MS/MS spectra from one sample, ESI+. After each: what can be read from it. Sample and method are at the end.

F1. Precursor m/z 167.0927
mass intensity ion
109.076 81 C6H9N2+ (CH2N2O lost)
111.092 50 C6H11N2+ (CN2O lost)
124.087 188 C6H10N3+ (HNCO lost)
125.082 1000 C5H9N4+ (C2H2O lost)
126.086 54
150.102 81
167.092 147 C7H11N4O+ (precursor)
ID: Likely formula C7H10N4O ([M+H]+, ion C7H11N4O+). Confidence 0.94. RT 7.7 min.
Possible structures for C7H10N4O [M+H]+ (probability): CC(=O)Nc1nc(C)nc(C)n1 (in silico) (0.06); CC(=O)Nc1nnc(C)c(C)n1 (in silico) (0.05); N-[6-(methylamino)pyrimidin-4-yl]acetamide, CNc1cc(NC(C)=O)ncn1 (0.04); not listed (0.85)

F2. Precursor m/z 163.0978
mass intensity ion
81.045 345 C4H5N2+ (C4H6N2 lost)
82.053 256
83.061 150 C4H7N2+ (C4H4N2 lost)
95.061 145 C5H7N2+ (C3H4N2 lost)
97.076 109 C5H9N2+ (C3H2N2 lost)
105.034 88
121.076 97 C7H9N2+ (CH2N2 lost)
122.071 868 C6H8N3+ (C2H3N lost)
123.079 337
124.087 125 C6H10N3+ (C2HN lost)
136.087 375 C7H10N3+ (HCN lost)
140.082 96
148.087 83
163.098 1000 C8H11N4+ (precursor)
ID: The ion is C8H11N4+. Confidence 1.00. RT 7.6 min.

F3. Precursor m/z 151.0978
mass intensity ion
83.061 103 C4H7N2+ (C3H4N2 lost)
95.061 80 C5H7N2+ (C2H4N2 lost)
97.076 79 C5H9N2+ (C2H2N2 lost)
109.076 189 C6H9N2+ (CH2N2 lost)
110.072 521 C5H8N3+ (C2H3N lost)
111.079 1000
111.091 165 C6H11N2+ (CN2 lost)
112.088 233 C5H10N3+ (C2HN lost)
122.071 70 C6H8N3+ (CH3N lost)
124.087 173 C6H10N3+ (HCN lost)
134.071 111 C7H8N3+ (NH3 lost)
135.092 61
136.087 103
151.098 895 C7H11N4+ (precursor)
ID: The ion is C7H11N4+. Confidence 0.99. RT 7.6 min.

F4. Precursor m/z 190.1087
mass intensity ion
80.050 135 C5H6N+ (C4H6N4 lost)
107.061 178 C6H7N2+ (C3H5N3 lost)
108.056 141 C5H6N3+ (C4H6N2 lost)
109.076 112 C6H9N2+ (C3H3N3 lost)
110.072 189 C5H8N3+ (C4H4N2 lost)
111.079 106
122.072 122 C6H8N3+ (C3H4N2 lost)
124.087 146 C6H10N3+ (C3H2N2 lost)
148.087 281 C8H10N3+ (CH2N2 lost)
149.082 1000 C7H9N4+ (C2H3N lost)
150.089 143
163.098 102 C8H11N4+ (HCN lost)
173.082 114 C9H9N4+ (NH3 lost)
190.109 400 C9H12N5+ (precursor)
ID: The ion is C9H12N5+. Confidence 0.97. RT 7.6 min.

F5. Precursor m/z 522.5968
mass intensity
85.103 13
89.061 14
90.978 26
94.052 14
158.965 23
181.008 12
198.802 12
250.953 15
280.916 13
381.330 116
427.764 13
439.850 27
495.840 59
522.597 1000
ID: Unknown. RT 7.6 min.

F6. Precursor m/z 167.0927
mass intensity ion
109.076 54 C6H9N2+ (CH2N2O lost)
124.087 117 C6H10N3+ (HNCO lost)
125.082 1000 C5H9N4+ (C2H2O lost)
126.086 52
150.102 65
167.092 143 C7H11N4O+ (precursor)
ID: Likely formula C7H10N4O ([M+H]+, ion C7H11N4O+). Class: Organonitrogen compounds. Confidence 0.95. RT 7.6 min.
Possible structures for C7H10N4O [M+H]+ (probability): CC(=O)Nc1nc(C)nc(C)n1 (in silico) (0.06); CC(=O)Nc1nnc(C)c(C)n1 (in silico) (0.05); N-[6-(methylamino)pyrimidin-4-yl]acetamide, CNc1cc(NC(C)=O)ncn1 (0.04); not listed (0.85)

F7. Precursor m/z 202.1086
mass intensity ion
79.030 45 C4H3N2+ (C6H9N3 lost)
93.045 58 C5H5N2+ (C5H7N3 lost)
95.061 50 C5H7N2+ (C5H5N3 lost)
120.056 182 C6H6N3+ (C4H6N2 lost)
121.064 45
134.071 76 C7H8N3+ (C3H4N2 lost)
135.066 60 C6H7N4+ (C4H5N lost)
136.087 53 C7H10N3+ (C3H2N2 lost)
161.082 1000 C8H9N4+ (C2H3N lost)
162.087 98
163.098 54 C8H11N4+ (C2HN lost)
175.098 57 C9H11N4+ (HCN lost)
179.093 109
202.109 317 C10H12N5+ (precursor)
ID: The ion is C10H12N5+. Confidence 0.99. RT 7.6 min.

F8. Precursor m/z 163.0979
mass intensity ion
81.045 344 C4H5N2+ (C4H6N2 lost)
82.053 269
83.061 150 C4H7N2+ (C4H4N2 lost)
95.061 157 C5H7N2+ (C3H4N2 lost)
97.076 128 C5H9N2+ (C3H2N2 lost)
105.034 84
121.076 107 C7H9N2+ (CH2N2 lost)
122.071 928 C6H8N3+ (C2H3N lost)
123.079 306
124.087 130 C6H10N3+ (C2HN lost)
136.087 386 C7H10N3+ (HCN lost)
140.082 103
148.087 99
163.098 1000 C8H11N4+ (precursor)
ID: The ion is C8H11N4+. Confidence 1.00. RT 7.7 min.

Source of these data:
Source given for the study: environmental samples
Instrument: Q-Exactive
Preparation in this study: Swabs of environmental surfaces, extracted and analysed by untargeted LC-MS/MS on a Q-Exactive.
Material: environmental swab
Setting: human habitat
Title: MS Human Habitat Group 2
